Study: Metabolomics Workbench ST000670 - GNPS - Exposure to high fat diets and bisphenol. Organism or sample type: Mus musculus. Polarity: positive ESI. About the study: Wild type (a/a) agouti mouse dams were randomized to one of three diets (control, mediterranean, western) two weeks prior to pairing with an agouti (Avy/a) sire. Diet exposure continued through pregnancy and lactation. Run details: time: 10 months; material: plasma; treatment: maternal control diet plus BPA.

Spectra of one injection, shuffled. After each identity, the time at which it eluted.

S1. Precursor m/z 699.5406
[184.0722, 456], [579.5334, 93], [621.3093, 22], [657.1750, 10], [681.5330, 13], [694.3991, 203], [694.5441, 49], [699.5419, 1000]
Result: [M+H]+ of SM 34:3;O2, C39H75N2O6P (rule-based lipid annotation). tR 292 s.
Assigned peaks: 699.5419 = precursor; 184.0722 = C5H15NO4P+

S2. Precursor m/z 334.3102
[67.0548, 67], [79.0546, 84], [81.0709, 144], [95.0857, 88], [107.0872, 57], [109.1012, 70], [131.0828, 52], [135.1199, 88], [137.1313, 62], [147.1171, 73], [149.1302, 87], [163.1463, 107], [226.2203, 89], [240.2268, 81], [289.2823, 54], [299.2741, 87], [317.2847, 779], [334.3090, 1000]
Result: Composition C22H40NO+; not identified further. tR 210 s.
Assigned peaks: 334.3090 = precursor; 317.2847 = C22H37O+; 299.2741 = C22H35+; 163.1463 = C12H19+; 147.1171 = C11H15+; 137.1313 = C10H17+; 109.1012 = C8H13+; 95.0857 = C7H11+; 81.0709 = C6H9+; 79.0546 = C6H7+; 67.0548 = C5H7+

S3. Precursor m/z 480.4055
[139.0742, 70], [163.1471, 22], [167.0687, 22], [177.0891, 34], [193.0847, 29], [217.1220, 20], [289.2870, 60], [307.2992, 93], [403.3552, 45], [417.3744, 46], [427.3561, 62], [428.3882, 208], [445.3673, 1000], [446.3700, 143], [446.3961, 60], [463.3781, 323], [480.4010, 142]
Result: Tentative composition C29H54NO4+. tR 305 s.
Assigned peaks: 480.4010 = precursor; 463.3781 = C29H51O4+; 445.3673 = C29H49O3+; 427.3561 = C29H47O2+; 417.3744 = C28H49O2+; 403.3552 = C27H47O2+; 307.2992 = C21H39O+; 289.2870 = C21H37+; 139.0742 = C8H11O2+

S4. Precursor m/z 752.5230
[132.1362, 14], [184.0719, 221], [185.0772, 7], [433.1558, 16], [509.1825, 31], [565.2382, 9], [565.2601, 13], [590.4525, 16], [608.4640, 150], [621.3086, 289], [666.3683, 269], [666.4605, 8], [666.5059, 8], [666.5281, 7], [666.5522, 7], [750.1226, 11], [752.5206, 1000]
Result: Lipid: PC 34:5 (C42H74NO8P, [M+H]+). Only the total of carbons and double bonds is known. tR 312 s.
Assigned peaks: 752.5206 = precursor; 184.0719 = C5H15NO4P+

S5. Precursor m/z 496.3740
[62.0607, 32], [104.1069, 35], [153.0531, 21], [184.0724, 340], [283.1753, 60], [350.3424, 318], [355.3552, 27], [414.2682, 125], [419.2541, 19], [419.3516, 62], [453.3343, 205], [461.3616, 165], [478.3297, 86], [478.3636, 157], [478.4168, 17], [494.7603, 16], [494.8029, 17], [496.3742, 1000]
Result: Composition C25H55NO6P+; not identified further. tR 237 s.
Assigned peaks: 496.3742 = precursor; 478.3636 = C25H53NO5P+; 453.3343 = C23H50O6P+; 355.3552 = C23H47O2+; 350.3424 = C23H44NO+; 184.0724 = C5H15NO4P+; 153.0531 = C8H9O3+; 104.1069 = C5H14NO+; 62.0607 = C2H8NO+

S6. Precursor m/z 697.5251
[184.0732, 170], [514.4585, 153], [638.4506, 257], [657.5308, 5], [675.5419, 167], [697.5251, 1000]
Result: [M+Na]+ of SM 32:1;O2, C37H75N2O6P. tR 309 s.
Assigned peaks: 697.5251 = precursor; 638.4506 = C34H66NNaO6P+

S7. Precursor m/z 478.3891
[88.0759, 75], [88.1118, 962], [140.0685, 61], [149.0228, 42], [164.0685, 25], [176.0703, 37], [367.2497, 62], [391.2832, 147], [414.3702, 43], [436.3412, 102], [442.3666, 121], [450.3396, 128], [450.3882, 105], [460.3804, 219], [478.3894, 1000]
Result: Composition C29H52NO4+; not identified further. tR 203 s.
Assigned peaks: 478.3894 = precursor; 460.3804 = C29H50NO3+; 442.3666 = C29H48NO2+; 436.3412 = C26H46NO4+; 414.3702 = C28H48NO+; 391.2832 = C24H39O4+; 149.0228 = C8H5O3+; 88.1118 = C5H14N+; 88.0759 = C4H10NO+

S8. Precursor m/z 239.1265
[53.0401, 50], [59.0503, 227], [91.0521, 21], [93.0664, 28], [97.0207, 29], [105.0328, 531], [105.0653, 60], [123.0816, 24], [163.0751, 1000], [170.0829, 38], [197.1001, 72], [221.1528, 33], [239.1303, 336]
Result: C13H19O4+; most likely C13H18O4 as [M+H]+. No structure assigned. Class: Benzene and substituted derivatives. tR 32 s.
Assigned peaks: 163.0751 = C10H11O2+; 105.0328 = C7H5O+; 59.0503 = C3H7O+
Candidates for C13H18O4 [M+H]+, with the chance of each: 1-(2-hydroxypropoxy)propan-2-yl benzoate, CC(O)COCC(C)OC(=O)c1ccccc1: 0.30; 3-(3-hydroxypropoxy)propyl benzoate, O=C(OCCCOCCCO)c1ccccc1: 0.12; 2-(2-hydroxypropoxy)propyl benzoate, CC(O)COC(C)COC(=O)c1ccccc1: 0.06; 1-(1-hydroxypropan-2-yloxy)propan-2-yl benzoate, CC(CO)OCC(C)OC(=O)c1ccccc1: 0.06; 2-(1-hydroxypropan-2-yloxy)propyl benzoate, CC(CO)OC(C)COC(=O)c1ccccc1: 0.03; something else: 0.43

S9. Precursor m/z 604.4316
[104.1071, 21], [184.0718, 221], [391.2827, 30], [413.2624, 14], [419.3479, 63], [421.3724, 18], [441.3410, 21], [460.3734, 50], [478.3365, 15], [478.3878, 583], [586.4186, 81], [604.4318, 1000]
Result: Level 3: LPC 24:2 | C32H62NO7P | [M+H]+. tR 224 s.
Assigned peaks: 604.4318 = precursor; 586.4186 = C32H61NO6P+; 478.3878 = C29H52NO4+; 419.3479 = C27H47O3+; 184.0718 = C5H15NO4P+

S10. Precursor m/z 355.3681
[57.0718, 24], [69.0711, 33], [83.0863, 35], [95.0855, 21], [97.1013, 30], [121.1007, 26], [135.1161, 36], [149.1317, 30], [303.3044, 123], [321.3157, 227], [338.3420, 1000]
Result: Tentative composition C22H47N2O+. tR 274 s.
Assigned peaks: 338.3420 = C22H44NO+

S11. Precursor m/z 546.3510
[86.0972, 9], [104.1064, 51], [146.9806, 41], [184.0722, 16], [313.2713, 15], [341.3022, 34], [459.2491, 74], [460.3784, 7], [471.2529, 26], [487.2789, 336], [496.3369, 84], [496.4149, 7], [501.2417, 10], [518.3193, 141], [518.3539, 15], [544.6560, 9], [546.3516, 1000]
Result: C26H54NNaO7P+; most likely C26H54NO7P as [M+Na]+. No structure assigned. Class: Glycerophospholipids. tR 193 s.
Assigned peaks: 546.3516 = precursor; 518.3539 = C25H54NNaO6P+; 518.3193 = C24H50NNaO7P+; 496.3369 = C24H51NO7P+; 487.2789 = C23H45NaO7P+; 459.2491 = C21H41NaO7P+; 341.3022 = C21H41O3+; 313.2713 = C19H37O3+; 146.9806 = C2H5NaO4P+; 104.1064 = C5H14NO+

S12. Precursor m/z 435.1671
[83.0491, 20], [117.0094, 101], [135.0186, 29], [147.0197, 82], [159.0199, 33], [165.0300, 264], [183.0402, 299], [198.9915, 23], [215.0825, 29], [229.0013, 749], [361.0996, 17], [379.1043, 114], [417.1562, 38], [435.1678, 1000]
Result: C19H33O7P2+; most likely C19H32O7P2 as [M+H]+. No structure assigned. tR 116 s.
Assigned peaks: 435.1678 = precursor; 417.1562 = C19H31O6P2+; 379.1043 = C15H25O7P2+; 229.0013 = C5H11O6P2+; 165.0300 = C5H10O4P+; 159.0199 = C6H8O3P+; 147.0197 = C5H8O3P+
Candidates for C19H32O7P2 [M+H]+, with the chance of each: CC(C)(C)c1ccc(OP2OCC(CO)(COP(O)O)CO2)c(C(C)(C)C)c1 (in silico): 0.20; something else: 0.80

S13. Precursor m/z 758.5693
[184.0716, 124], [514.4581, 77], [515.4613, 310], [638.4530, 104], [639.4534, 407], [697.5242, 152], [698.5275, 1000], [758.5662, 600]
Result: [M+H]+ of PC 34:2, C42H80NO8P. tR 309 s.
Assigned peaks: 758.5662 = precursor; 184.0716 = C5H15NO4P+

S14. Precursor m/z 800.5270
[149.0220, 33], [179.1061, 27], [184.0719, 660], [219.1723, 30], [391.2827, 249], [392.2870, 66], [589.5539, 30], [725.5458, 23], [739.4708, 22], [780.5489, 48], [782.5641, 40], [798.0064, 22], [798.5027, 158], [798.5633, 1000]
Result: Level 3: PC 38:9 | C46H74NO8P | [M+H]+. tR 304 s.
Assigned peaks: 391.2827 = C24H39O4+; 184.0719 = C5H15NO4P+

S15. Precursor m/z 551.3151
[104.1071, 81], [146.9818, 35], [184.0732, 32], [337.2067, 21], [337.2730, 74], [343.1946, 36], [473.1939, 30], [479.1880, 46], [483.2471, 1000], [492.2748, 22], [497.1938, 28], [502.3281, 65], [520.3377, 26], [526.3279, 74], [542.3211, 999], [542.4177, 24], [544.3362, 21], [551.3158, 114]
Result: Composition C30H48O7P+; not identified further. Another ion of the same compound would help confirm this. tR 82 s.
Assigned peaks: 551.3158 = precursor; 483.2471 = C25H40O7P+; 337.2730 = C21H37O3+

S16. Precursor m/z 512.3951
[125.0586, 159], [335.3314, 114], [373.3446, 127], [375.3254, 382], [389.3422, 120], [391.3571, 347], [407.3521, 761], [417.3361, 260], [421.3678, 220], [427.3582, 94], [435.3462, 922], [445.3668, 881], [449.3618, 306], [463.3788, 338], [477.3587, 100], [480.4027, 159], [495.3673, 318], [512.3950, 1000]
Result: C29H54NO6+; most likely C29H50O6 as [M+NH4]+. No structure assigned. tR 306 s.
Assigned peaks: 512.3950 = precursor; 495.3673 = C29H51O6+; 477.3587 = C29H49O5+; 449.3618 = C28H49O4+; 435.3462 = C27H47O4+; 421.3678 = C27H49O3+; 417.3361 = C27H45O3+; 407.3521 = C26H47O3+; 391.3571 = C26H47O2+; 389.3422 = C26H45O2+; 375.3254 = C25H43O2+; 373.3446 = C26H45O+; 335.3314 = C23H43O+; 125.0586 = C7H9O2+

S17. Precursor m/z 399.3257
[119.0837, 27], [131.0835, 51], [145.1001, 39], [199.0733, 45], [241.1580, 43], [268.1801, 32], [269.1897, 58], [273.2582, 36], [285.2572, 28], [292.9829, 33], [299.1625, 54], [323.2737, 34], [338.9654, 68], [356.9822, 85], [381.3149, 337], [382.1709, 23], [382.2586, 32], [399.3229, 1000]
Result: Composition C27H43O2+; not identified further. tR 184 s.
Assigned peaks: 399.3229 = precursor; 381.3149 = C27H41O+; 323.2737 = C24H35+; 285.2572 = C21H33+; 273.2582 = C20H33+; 269.1897 = C19H25O+; 241.1580 = C17H21O+; 145.1001 = C11H13+; 119.0837 = C9H11+

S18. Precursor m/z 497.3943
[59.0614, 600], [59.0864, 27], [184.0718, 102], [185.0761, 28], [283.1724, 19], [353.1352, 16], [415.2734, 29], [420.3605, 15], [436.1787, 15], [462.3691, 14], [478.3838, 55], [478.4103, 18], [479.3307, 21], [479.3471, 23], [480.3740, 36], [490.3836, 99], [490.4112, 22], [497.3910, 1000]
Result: Composition C28H53N2O5+; not identified further. Another ion of the same compound would help confirm this. tR 242 s.
Assigned peaks: 497.3910 = precursor; 59.0864 = C4H11+; 59.0614 = C2H7N2+

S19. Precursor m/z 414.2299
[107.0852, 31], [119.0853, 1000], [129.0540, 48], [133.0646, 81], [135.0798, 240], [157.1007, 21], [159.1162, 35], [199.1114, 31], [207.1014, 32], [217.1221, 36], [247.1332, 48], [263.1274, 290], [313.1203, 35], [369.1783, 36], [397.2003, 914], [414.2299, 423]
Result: Composition C24H32NO5+; not identified further. tR 55 s.
Assigned peaks: 414.2299 = precursor; 397.2003 = C24H29O5+; 263.1274 = C15H19O4+; 247.1332 = C15H19O3+; 135.0798 = C9H11O+; 133.0646 = C9H9O+; 129.0540 = C6H9O3+; 119.0853 = C9H11+

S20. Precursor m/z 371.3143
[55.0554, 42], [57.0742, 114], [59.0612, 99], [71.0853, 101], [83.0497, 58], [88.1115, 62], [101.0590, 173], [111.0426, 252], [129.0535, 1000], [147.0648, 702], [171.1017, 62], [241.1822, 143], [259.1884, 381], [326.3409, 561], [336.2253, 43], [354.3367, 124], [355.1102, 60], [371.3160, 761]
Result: C22H43O4+; most likely C22H42O4 as [M+H]+. No structure assigned. tR 253 s.
Assigned peaks: 371.3160 = precursor; 259.1884 = C14H27O4+; 171.1017 = C9H15O3+; 147.0648 = C6H11O4+; 129.0535 = C6H9O3+; 111.0426 = C6H7O2+; 101.0590 = C5H9O2+; 83.0497 = C5H7O+; 71.0853 = C5H11+; 55.0554 = C4H7+
Candidates for C22H42O4 [M+H]+, with the chance of each: Di(2-ethylhexyl) adipate, CCCCC(CC)COC(=O)CCCCC(=O)OCC(CC)CCCC: 0.30; Dioctyl adipate, CCCCCCCCOC(=O)CCCCC(=O)OCCCCCCCC: 0.11; something else: 0.59

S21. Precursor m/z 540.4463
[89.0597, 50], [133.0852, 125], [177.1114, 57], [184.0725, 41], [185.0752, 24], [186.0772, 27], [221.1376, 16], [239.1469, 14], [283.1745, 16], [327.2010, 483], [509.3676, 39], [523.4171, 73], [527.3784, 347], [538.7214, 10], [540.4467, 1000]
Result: C28H62NO8+; most likely C28H58O8 as [M+NH4]+. No structure assigned. tR 144 s.
Assigned peaks: 540.4467 = precursor; 523.4171 = C28H59O8+; 327.2010 = C14H31O8+; 186.0772 = C8H12NO4+
Candidates for C28H58O8 [M+NH4]+, with the chance of each: CCCCCCCCCCCCCCOCCOCCOCCOCCOCCOCCOCCO: 0.21; CCCCCCCCCCCCC(C)OCCOCCOCCOCCOCCOCCOCCO (in silico): 0.05; something else: 0.74

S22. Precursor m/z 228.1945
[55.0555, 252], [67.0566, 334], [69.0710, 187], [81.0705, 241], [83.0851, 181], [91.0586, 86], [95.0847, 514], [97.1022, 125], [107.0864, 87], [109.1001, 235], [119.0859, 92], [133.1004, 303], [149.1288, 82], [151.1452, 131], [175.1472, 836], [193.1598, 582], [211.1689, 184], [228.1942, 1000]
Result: Composition C13H26NO2+; not identified further. tR 34 s.
Assigned peaks: 228.1942 = precursor; 211.1689 = C13H23O2+; 193.1598 = C13H21O+; 175.1472 = C13H19+; 133.1004 = C10H13+; 119.0859 = C9H11+; 109.1001 = C8H13+; 107.0864 = C8H11+; 97.1022 = C7H13+; 95.0847 = C7H11+; 83.0851 = C6H11+; 81.0705 = C6H9+; 69.0710 = C5H9+; 55.0555 = C4H7+

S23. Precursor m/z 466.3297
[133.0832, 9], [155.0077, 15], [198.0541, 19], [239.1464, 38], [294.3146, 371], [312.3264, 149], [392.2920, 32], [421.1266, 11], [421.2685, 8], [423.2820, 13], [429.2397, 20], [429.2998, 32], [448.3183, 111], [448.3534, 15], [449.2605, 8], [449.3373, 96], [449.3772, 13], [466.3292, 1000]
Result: C23H49NO6P+; most likely C23H48NO6P as [M+H]+. No structure assigned. Class: Glycerophospholipids. tR 175 s.
Assigned peaks: 466.3292 = precursor; 448.3183 = C23H47NO5P+; 392.2920 = C20H43NO4P+; 312.3264 = C20H42NO+; 294.3146 = C20H40N+

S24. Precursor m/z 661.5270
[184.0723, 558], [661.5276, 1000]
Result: [M+H]+ of SM 31:1;O2, C36H73N2O6P (rule-based lipid annotation). Sum composition; the individual chains are not resolved. tR 289 s.
Assigned peaks: 661.5276 = precursor; 184.0723 = C5H15NO4P+
